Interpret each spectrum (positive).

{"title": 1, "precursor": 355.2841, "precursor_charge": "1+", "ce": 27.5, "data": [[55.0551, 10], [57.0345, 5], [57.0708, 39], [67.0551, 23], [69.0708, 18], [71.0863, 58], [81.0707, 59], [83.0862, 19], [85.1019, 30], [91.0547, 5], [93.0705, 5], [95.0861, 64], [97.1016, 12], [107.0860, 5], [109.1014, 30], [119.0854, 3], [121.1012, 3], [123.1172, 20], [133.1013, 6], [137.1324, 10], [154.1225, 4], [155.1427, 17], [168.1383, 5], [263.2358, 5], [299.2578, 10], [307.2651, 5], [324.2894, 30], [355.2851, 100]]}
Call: Composition C21H39O4+; not identified further. Estimated probability 1.00.
Annotated peaks: 355.2851 = precursor; 299.2578 = C18H35O3+ (loss of C3H4O); 155.1427 = C10H19O+; 137.1324 = C10H17+; 133.1013 = C10H13+; 123.1172 = C9H15+; 121.1012 = C9H13+; 119.0854 = C9H11+; 109.1014 = C8H13+; 107.0860 = C8H11+; 97.1016 = C7H13+; 95.0861 = C7H11+; 93.0705 = C7H9+; 91.0547 = C7H7+; 85.1019 = C6H13+; 83.0862 = C6H11+; 81.0707 = C6H9+; 71.0863 = C5H11+; 69.0708 = C5H9+; 67.0551 = C5H7+; 57.0708 = C4H9+; 57.0345 = C3H5O+; 55.0551 = C4H7+

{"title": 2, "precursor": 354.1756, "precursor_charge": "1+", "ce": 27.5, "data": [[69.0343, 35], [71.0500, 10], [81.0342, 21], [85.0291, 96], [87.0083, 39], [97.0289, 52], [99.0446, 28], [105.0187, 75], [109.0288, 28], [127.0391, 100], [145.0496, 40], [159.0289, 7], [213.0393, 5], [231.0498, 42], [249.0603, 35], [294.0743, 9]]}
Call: Likely formula C14H24O9 ([M+NH4]+, ion C14H28NO9+). Likely class: Fatty Acyls. Estimated probability 0.98.
Chance of each structure for C14H24O9 [M+NH4]+: 0.07 CC(C)CCOC1OC(COC(=O)CC(=O)O)C(O)C(O)C1O (in silico); 0.05 CCCCCOC1OC(COC(=O)CC(=O)O)C(O)C(O)C1O (in silico); 0.88 not listed
Annotated peaks: 159.0289 = C6H7O5+ (loss of C8H21NO4); 145.0496 = C6H9O4+; 127.0391 = C6H7O3+; 109.0288 = C6H5O2+; 105.0187 = C3H5O4+; 99.0446 = C5H7O2+; 97.0289 = C5H5O2+; 87.0083 = C3H3O3+; 85.0291 = C4H5O2+; 81.0342 = C5H5O+; 71.0500 = C4H7O+; 69.0343 = C4H5O+

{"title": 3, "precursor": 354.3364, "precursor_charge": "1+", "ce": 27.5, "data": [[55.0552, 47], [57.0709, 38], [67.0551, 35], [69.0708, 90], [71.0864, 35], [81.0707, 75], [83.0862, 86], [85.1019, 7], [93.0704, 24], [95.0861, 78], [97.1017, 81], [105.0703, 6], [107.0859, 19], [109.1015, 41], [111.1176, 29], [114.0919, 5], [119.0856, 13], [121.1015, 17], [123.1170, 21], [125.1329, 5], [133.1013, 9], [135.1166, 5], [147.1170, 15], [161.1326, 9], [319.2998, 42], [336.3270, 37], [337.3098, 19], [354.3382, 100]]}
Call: Composition C22H44NO2+; not identified further. Estimated probability 1.00.
Annotated peaks: 354.3382 = precursor; 337.3098 = C22H41O2+ (loss of NH3); 336.3270 = C22H42NO+ (loss of H2O); 319.2998 = C22H39O+ (loss of H2O + NH3); 161.1326 = C12H17+ (loss of C10H27NO2); 147.1170 = C11H15+; 135.1166 = C10H15+; 133.1013 = C10H13+; 125.1329 = C9H17+; 123.1170 = C9H15+; 121.1015 = C9H13+; 119.0856 = C9H11+; 114.0919 = C6H12NO+; 111.1176 = C8H15+; 109.1015 = C8H13+; 107.0859 = C8H11+; 105.0703 = C8H9+; 97.1017 = C7H13+; 95.0861 = C7H11+; 93.0704 = C7H9+; 85.1019 = C6H13+; 83.0862 = C6H11+; 81.0707 = C6H9+; 71.0864 = C5H11+; 69.0708 = C5H9+; 67.0551 = C5H7+; 57.0709 = C4H9+; 55.0552 = C4H7+

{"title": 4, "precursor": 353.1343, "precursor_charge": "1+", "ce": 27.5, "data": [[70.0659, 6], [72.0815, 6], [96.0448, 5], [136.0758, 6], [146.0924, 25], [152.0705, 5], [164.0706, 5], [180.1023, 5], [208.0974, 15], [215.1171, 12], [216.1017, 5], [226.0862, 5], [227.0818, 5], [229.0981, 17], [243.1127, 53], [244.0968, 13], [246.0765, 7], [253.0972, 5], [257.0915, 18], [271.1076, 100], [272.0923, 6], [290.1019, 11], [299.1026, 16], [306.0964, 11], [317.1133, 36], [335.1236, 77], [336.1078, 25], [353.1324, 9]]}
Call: Likely formula C16H20N2O7 ([M+H]+, ion C16H21N2O7+). Estimated probability 0.76.
Annotated peaks: 353.1324 = precursor; 336.1078 = C16H18NO7+ (loss of NH3); 335.1236 = C16H19N2O6+ (loss of H2O); 317.1133 = C16H17N2O5+ (loss of 2 H2O); 299.1026 = C16H15N2O4+ (loss of 3 H2O); 290.1019 = C15H16NO5+ (loss of CH5NO2); 272.0923 = C15H14NO4+ (loss of CH7NO3); 271.1076 = C15H15N2O3+ (loss of CH6O4); 257.0915 = C14H13N2O3+ (loss of C2H8O4); 253.0972 = C15H13N2O2+ (loss of CH8O5); 246.0765 = C13H12NO4+ (loss of C3H9NO3); 244.0968 = C14H14NO3+ (loss of C2H7NO4); 243.1127 = C14H15N2O2+ (loss of C2H6O5); 229.0981 = C13H13N2O2+ (loss of C3H8O5); 227.0818 = C13H11N2O2+ (loss of C3H10O5); 226.0862 = C14H12NO2+ (loss of C2H9NO5); 216.1017 = C13H14NO2+ (loss of C3H7NO5); 208.0974 = C11H14NO3+ (loss of C5H7NO4); 180.1023 = C10H14NO2+ (loss of C6H7NO5); 164.0706 = C9H10NO2+ (loss of C7H11NO5); 152.0705 = C8H10NO2+; 136.0758 = C8H10NO+; 96.0448 = C5H6NO+; 72.0815 = C4H10N+; 70.0659 = C4H8N+

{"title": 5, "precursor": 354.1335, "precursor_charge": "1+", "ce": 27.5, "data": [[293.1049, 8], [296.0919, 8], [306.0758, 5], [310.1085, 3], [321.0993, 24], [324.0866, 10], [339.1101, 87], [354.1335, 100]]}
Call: Composition C20H20NO5+; not identified further. Estimated probability 1.00.
Annotated peaks: 354.1335 = precursor; 339.1101 = C19H17NO5+•; 324.0866 = C18H14NO5+ (loss of C2H6); 321.0993 = C19H15NO4+•; 306.0758 = C18H12NO4+ (loss of C2H8O); 296.0919 = C17H14NO4+ (loss of C3H6O)

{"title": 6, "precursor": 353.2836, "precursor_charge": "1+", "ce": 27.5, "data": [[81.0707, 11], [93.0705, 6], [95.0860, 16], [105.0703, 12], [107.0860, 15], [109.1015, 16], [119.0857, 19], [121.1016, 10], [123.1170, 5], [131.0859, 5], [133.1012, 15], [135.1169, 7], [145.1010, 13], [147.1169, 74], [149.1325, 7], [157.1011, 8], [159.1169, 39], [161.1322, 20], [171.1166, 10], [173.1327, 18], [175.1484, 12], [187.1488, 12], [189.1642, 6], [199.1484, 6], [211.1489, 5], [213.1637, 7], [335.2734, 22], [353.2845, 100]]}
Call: Composition C25H37O+; not identified further. Likely class: Prenol lipids. Estimated probability 1.00.
Annotated peaks: 353.2845 = precursor; 335.2734 = C25H35+ (loss of H2O); 213.1637 = C16H21+ (loss of C9H16O); 211.1489 = C16H19+ (loss of C9H18O); 199.1484 = C15H19+ (loss of C10H18O); 189.1642 = C14H21+ (loss of C11H16O); 187.1488 = C14H19+ (loss of C11H18O); 175.1484 = C13H19+ (loss of C12H18O); 173.1327 = C13H17+ (loss of C12H20O); 171.1166 = C13H15+ (loss of C12H22O); 161.1322 = C12H17+ (loss of C13H20O); 159.1169 = C12H15+ (loss of C13H22O); 157.1011 = C12H13+ (loss of C13H24O); 149.1325 = C11H17+; 147.1169 = C11H15+; 145.1010 = C11H13+; 135.1169 = C10H15+; 133.1012 = C10H13+; 131.0859 = C10H11+; 123.1170 = C9H15+; 121.1016 = C9H13+; 119.0857 = C9H11+; 109.1015 = C8H13+; 107.0860 = C8H11+; 105.0703 = C8H9+; 95.0860 = C7H11+; 93.0705 = C7H9+; 81.0707 = C6H9+

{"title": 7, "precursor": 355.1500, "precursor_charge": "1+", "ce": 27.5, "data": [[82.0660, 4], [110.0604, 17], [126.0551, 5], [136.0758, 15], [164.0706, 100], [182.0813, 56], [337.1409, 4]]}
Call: Formula only (level 4): C16H22N2O7, [M+H]+.
Annotated peaks: 182.0813 = C9H12NO3+ (loss of C7H11NO4); 164.0706 = C9H10NO2+ (loss of C7H13NO5); 136.0758 = C8H10NO+; 126.0551 = C6H8NO2+; 110.0604 = C6H8NO+

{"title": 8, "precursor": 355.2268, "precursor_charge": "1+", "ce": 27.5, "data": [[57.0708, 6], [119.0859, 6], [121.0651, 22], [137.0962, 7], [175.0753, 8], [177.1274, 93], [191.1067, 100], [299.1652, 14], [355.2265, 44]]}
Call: Composition C23H31O3+; not identified further. Likely class: Benzene and substituted derivatives. Estimated probability 0.99.
Annotated peaks: 355.2265 = precursor; 299.1652 = C19H23O3+ (loss of C4H8); 191.1067 = C12H15O2+ (loss of C11H16O); 177.1274 = C12H17O+ (loss of C11H14O2); 175.0753 = C11H11O2+ (loss of C12H20O); 137.0962 = C9H13O+; 121.0651 = C8H9O+; 119.0859 = C9H11+; 57.0708 = C4H9+

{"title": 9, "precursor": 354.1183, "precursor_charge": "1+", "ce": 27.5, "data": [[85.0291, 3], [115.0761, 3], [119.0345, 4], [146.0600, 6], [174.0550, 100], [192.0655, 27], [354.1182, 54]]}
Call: Composition C16H20NO8+; not identified further. Estimated probability 1.00.
Annotated peaks: 354.1182 = precursor; 192.0655 = C10H10NO3+ (loss of C6H10O5); 174.0550 = C10H8NO2+ (loss of C6H12O6); 146.0600 = C9H8NO+

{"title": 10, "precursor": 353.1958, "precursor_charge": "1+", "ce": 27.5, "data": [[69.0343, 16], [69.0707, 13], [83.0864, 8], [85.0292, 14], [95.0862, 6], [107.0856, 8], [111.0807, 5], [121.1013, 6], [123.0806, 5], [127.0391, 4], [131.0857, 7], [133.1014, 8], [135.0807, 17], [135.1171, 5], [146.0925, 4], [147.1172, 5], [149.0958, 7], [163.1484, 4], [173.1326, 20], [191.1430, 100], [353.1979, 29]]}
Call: Composition C19H29O6+; not identified further. Estimated probability 0.99.
Annotated peaks: 353.1979 = precursor; 191.1430 = C13H19O+ (loss of C6H10O5); 173.1326 = C13H17+ (loss of C6H12O6); 149.0958 = C10H13O+; 147.1172 = C11H15+; 135.1171 = C10H15+; 135.0807 = C9H11O+; 133.1014 = C10H13+; 131.0857 = C10H11+; 127.0391 = C6H7O3+; 123.0806 = C8H11O+; 121.1013 = C9H13+; 111.0807 = C7H11O+; 107.0856 = C8H11+; 95.0862 = C7H11+; 85.0292 = C4H5O2+; 83.0864 = C6H11+; 69.0707 = C5H9+; 69.0343 = C4H5O+

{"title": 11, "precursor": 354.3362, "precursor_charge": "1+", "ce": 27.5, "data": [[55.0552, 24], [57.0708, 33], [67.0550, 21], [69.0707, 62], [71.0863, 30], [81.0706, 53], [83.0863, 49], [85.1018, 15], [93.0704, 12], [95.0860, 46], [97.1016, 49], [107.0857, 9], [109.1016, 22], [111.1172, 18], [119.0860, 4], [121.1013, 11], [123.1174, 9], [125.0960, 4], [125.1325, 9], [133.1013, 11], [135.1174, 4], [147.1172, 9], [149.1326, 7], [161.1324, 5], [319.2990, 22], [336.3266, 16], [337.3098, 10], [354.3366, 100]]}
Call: Composition C22H44NO2+; not identified further. Estimated probability 1.00.
Annotated peaks: 354.3366 = precursor; 337.3098 = C22H41O2+ (loss of NH3); 336.3266 = C22H42NO+ (loss of H2O); 319.2990 = C22H39O+ (loss of H2O + NH3); 161.1324 = C12H17+ (loss of C10H27NO2); 149.1326 = C11H17+; 147.1172 = C11H15+; 135.1174 = C10H15+; 133.1013 = C10H13+; 125.1325 = C9H17+; 125.0960 = C8H13O+; 123.1174 = C9H15+; 121.1013 = C9H13+; 119.0860 = C9H11+; 111.1172 = C8H15+; 109.1016 = C8H13+; 107.0857 = C8H11+; 97.1016 = C7H13+; 95.0860 = C7H11+; 93.0704 = C7H9+; 85.1018 = C6H13+; 83.0863 = C6H11+; 81.0706 = C6H9+; 71.0863 = C5H11+; 69.0707 = C5H9+; 67.0550 = C5H7+; 57.0708 = C4H9+; 55.0552 = C4H7+

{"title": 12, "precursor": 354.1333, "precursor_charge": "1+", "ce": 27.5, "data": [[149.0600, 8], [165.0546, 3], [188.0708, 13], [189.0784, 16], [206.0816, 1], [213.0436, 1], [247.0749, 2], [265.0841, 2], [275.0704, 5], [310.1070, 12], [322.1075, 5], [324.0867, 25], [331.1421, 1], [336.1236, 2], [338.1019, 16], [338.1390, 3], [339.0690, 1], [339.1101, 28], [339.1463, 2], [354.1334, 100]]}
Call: Composition C20H20NO5+; not identified further. Estimated probability 1.00.
Annotated peaks: 354.1334 = precursor; 339.1101 = C19H17NO5+•; 338.1019 = C19H16NO5+ (loss of CH4); 336.1236 = C20H18NO4+ (loss of H2O); 324.0867 = C18H14NO5+ (loss of C2H6); 322.1075 = C19H16NO4+ (loss of CH4O); 310.1070 = C18H16NO4+ (loss of C2H4O); 275.0704 = C18H11O3+ (loss of C2H9NO2); 247.0749 = C17H11O2+ (loss of C3H9NO3); 206.0816 = C11H12NO3+ (loss of C9H8O2); 189.0784 = C11H11NO2+•; 188.0708 = C11H10NO2+ (loss of C9H10O3); 165.0546 = C9H9O3+ (loss of C11H11NO2); 149.0600 = C9H9O2+

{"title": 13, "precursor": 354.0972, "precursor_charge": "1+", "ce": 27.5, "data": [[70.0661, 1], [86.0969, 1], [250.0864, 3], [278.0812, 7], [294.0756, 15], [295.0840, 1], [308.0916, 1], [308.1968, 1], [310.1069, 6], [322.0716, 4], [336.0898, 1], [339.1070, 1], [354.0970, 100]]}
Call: Tentative composition C19H16NO6+. Estimated probability 0.79.
Annotated peaks: 354.0970 = precursor; 322.0716 = C18H12NO5+ (loss of CH4O); 310.1069 = C18H16NO4+ (loss of CO2); 308.0916 = C18H14NO4+ (loss of CH2O2); 294.0756 = C17H12NO4+ (loss of C2H4O2); 278.0812 = C17H12NO3+ (loss of C2H4O3); 250.0864 = C16H12NO2+ (loss of C3H4O4)

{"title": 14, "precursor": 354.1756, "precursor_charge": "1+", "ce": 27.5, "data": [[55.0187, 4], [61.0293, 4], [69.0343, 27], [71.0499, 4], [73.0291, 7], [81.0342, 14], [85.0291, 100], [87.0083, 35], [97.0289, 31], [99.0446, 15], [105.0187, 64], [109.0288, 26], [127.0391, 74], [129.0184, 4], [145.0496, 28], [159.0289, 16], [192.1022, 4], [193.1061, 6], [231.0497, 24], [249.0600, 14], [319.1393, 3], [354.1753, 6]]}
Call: Likely formula C14H24O9 ([M+NH4]+, ion C14H28NO9+). Likely class: Fatty Acyls. Estimated probability 0.98.
Chance of each structure for C14H24O9 [M+NH4]+: 0.07 CC(C)CCOC1OC(COC(=O)CC(=O)O)C(O)C(O)C1O (in silico); 0.05 CCCCCOC1OC(COC(=O)CC(=O)O)C(O)C(O)C1O (in silico); 0.88 not listed
Annotated peaks: 354.1753 = precursor; 159.0289 = C6H7O5+ (loss of C8H21NO4); 145.0496 = C6H9O4+; 129.0184 = C5H5O4+; 127.0391 = C6H7O3+; 109.0288 = C6H5O2+; 105.0187 = C3H5O4+; 99.0446 = C5H7O2+; 97.0289 = C5H5O2+; 87.0083 = C3H3O3+; 85.0291 = C4H5O2+; 81.0342 = C5H5O+; 73.0291 = C3H5O2+; 69.0343 = C4H5O+; 55.0187 = C3H3O+

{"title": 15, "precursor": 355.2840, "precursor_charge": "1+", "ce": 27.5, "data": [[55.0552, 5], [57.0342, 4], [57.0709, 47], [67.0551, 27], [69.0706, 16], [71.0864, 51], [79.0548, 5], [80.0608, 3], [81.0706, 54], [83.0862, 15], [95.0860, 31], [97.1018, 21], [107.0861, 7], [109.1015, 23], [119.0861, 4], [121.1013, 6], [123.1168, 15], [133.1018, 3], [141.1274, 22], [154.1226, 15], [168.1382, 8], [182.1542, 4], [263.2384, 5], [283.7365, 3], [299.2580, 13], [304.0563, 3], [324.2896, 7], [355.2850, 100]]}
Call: Composition C21H39O4+; not identified further. Estimated probability 1.00.
Annotated peaks: 355.2850 = precursor; 299.2580 = C18H35O3+ (loss of C3H4O); 141.1274 = C9H17O+; 133.1018 = C10H13+; 123.1168 = C9H15+; 121.1013 = C9H13+; 119.0861 = C9H11+; 109.1015 = C8H13+; 107.0861 = C8H11+; 97.1018 = C7H13+; 95.0860 = C7H11+; 83.0862 = C6H11+; 81.0706 = C6H9+; 79.0548 = C6H7+; 71.0864 = C5H11+; 69.0706 = C5H9+; 67.0551 = C5H7+; 57.0709 = C4H9+; 57.0342 = C3H5O+; 55.0552 = C4H7+

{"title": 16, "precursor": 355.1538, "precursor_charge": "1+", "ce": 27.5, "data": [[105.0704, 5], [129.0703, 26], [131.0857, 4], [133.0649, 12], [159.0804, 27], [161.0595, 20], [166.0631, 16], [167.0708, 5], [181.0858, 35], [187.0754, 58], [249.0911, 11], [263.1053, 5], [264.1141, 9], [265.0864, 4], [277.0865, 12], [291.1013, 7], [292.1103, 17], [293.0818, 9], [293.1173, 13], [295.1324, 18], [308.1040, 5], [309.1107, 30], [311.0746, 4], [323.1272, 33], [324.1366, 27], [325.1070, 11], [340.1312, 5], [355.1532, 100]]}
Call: Tentative composition C21H23O5+. Estimated probability 0.78.
Annotated peaks: 355.1532 = precursor; 325.1070 = C19H17O5+ (loss of C2H6); 324.1366 = C20H20O4+•; 323.1272 = C20H19O4+ (loss of CH4O); 295.1324 = C19H19O3+ (loss of C2H4O2); 293.1173 = C19H17O3+ (loss of C2H6O2); 293.0818 = C18H13O4+ (loss of C3H10O); 292.1103 = C19H16O3+•; 291.1013 = C19H15O3+ (loss of C2H8O2); 277.0865 = C18H13O3+ (loss of C3H10O2); 265.0864 = C17H13O3+ (loss of C4H10O2); 264.1141 = C18H16O2+•; 249.0911 = C17H13O2+ (loss of C4H10O3); 187.0754 = C12H11O2+ (loss of C9H12O3); 181.0858 = C10H13O3+ (loss of C11H10O2); 167.0708 = C9H11O3+ (loss of C12H12O2); 166.0631 = C9H10O3+•; 161.0595 = C10H9O2+ (loss of C11H14O3); 159.0804 = C11H11O+ (loss of C10H12O4); 133.0649 = C9H9O+; 131.0857 = C10H11+; 129.0703 = C10H9+; 105.0704 = C8H9+

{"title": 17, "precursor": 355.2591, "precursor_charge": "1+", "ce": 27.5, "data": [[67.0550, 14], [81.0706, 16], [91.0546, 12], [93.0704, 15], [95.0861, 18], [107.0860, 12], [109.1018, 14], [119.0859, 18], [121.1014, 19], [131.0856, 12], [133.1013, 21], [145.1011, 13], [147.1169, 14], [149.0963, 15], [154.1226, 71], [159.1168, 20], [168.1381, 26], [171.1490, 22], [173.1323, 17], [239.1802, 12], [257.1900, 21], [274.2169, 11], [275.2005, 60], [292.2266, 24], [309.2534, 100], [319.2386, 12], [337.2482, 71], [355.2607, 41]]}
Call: Composition C19H35N2O4+; not identified further. Estimated probability 0.98.
Annotated peaks: 355.2607 = precursor; 337.2482 = C19H33N2O3+ (loss of H2O); 319.2386 = C19H31N2O2+ (loss of 2 H2O); 309.2534 = C18H33N2O2+ (loss of CH2O2); 292.2266 = C18H30NO2+ (loss of CH5NO2); 275.2005 = C18H27O2+ (loss of CH8N2O2); 274.2169 = C18H28NO+ (loss of CH7NO3); 257.1900 = C18H25O+ (loss of CH10N2O3); 239.1802 = C18H23+ (loss of CH12N2O4); 173.1323 = C13H17+ (loss of C6H18N2O4); 171.1490 = C9H19N2O+ (loss of C10H16O3); 168.1381 = C10H18NO+ (loss of C9H17NO3); 159.1168 = C12H15+ (loss of C7H20N2O4); 154.1226 = C9H16NO+; 149.0963 = C10H13O+; 147.1169 = C11H15+; 145.1011 = C11H13+; 133.1013 = C10H13+; 131.0856 = C10H11+; 121.1014 = C9H13+; 119.0859 = C9H11+; 109.1018 = C8H13+; 107.0860 = C8H11+; 95.0861 = C7H11+; 93.0704 = C7H9+; 91.0546 = C7H7+; 81.0706 = C6H9+; 67.0550 = C5H7+

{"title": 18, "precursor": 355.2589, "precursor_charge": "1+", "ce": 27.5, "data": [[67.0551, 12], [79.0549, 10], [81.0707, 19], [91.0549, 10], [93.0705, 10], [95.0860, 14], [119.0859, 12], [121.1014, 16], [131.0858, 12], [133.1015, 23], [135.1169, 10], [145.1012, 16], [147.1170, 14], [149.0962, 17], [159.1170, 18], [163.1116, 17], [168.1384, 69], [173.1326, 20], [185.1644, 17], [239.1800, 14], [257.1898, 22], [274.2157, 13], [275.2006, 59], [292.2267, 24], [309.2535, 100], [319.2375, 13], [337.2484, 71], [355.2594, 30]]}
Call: Composition C19H35N2O4+; not identified further. Estimated probability 0.98.
Annotated peaks: 355.2594 = precursor; 337.2484 = C19H33N2O3+ (loss of H2O); 319.2375 = C19H31N2O2+ (loss of 2 H2O); 309.2535 = C18H33N2O2+ (loss of CH2O2); 292.2267 = C18H30NO2+ (loss of CH5NO2); 275.2006 = C18H27O2+ (loss of CH8N2O2); 257.1898 = C18H25O+ (loss of CH10N2O3); 239.1800 = C18H23+ (loss of CH12N2O4); 185.1644 = C10H21N2O+ (loss of C9H14O3); 173.1326 = C13H17+ (loss of C6H18N2O4); 168.1384 = C10H18NO+ (loss of C9H17NO3); 163.1116 = C11H15O+ (loss of C8H20N2O3); 159.1170 = C12H15+ (loss of C7H20N2O4); 149.0962 = C10H13O+; 147.1170 = C11H15+; 145.1012 = C11H13+; 135.1169 = C10H15+; 133.1015 = C10H13+; 131.0858 = C10H11+; 121.1014 = C9H13+; 119.0859 = C9H11+; 95.0860 = C7H11+; 93.0705 = C7H9+; 91.0549 = C7H7+; 81.0707 = C6H9+; 79.0549 = C6H7+; 67.0551 = C5H7+

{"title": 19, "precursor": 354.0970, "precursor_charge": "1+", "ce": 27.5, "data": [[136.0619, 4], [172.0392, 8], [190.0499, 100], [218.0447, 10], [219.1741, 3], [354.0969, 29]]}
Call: Likely formula C19H15NO6 ([M+H]+, ion C19H16NO6+). Estimated probability 0.94.
Chance of each structure for C19H15NO6 [M+H]+: 0.21 Rugosinone, COc1ccc(C(=O)c2nccc3cc4c(cc23)OCO4)c(O)c1OC; 0.79 not listed
Annotated peaks: 354.0969 = precursor; 218.0447 = C11H8NO4+ (loss of C8H8O2); 190.0499 = C10H8NO3+ (loss of C9H8O3); 172.0392 = C10H6NO2+ (loss of C9H10O4)

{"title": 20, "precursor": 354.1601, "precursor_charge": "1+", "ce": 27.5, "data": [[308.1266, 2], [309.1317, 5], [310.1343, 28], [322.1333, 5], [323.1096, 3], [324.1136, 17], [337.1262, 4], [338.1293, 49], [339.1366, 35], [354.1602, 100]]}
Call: Likely formula C23H19N3O ([M+H]+, ion C23H20N3O+). Estimated probability 0.75.
Annotated peaks: 354.1602 = precursor; 339.1366 = C22H17N3O+•; 338.1293 = C22H16N3O+ (loss of CH4); 324.1136 = C21H14N3O+ (loss of C2H6); 322.1333 = C22H16N3+ (loss of CH4O); 310.1343 = C21H16N3+ (loss of C2H4O)

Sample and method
Organism listed for the study: Astragalus membranaceus
Mass spectrometer: Q Exactive
Study: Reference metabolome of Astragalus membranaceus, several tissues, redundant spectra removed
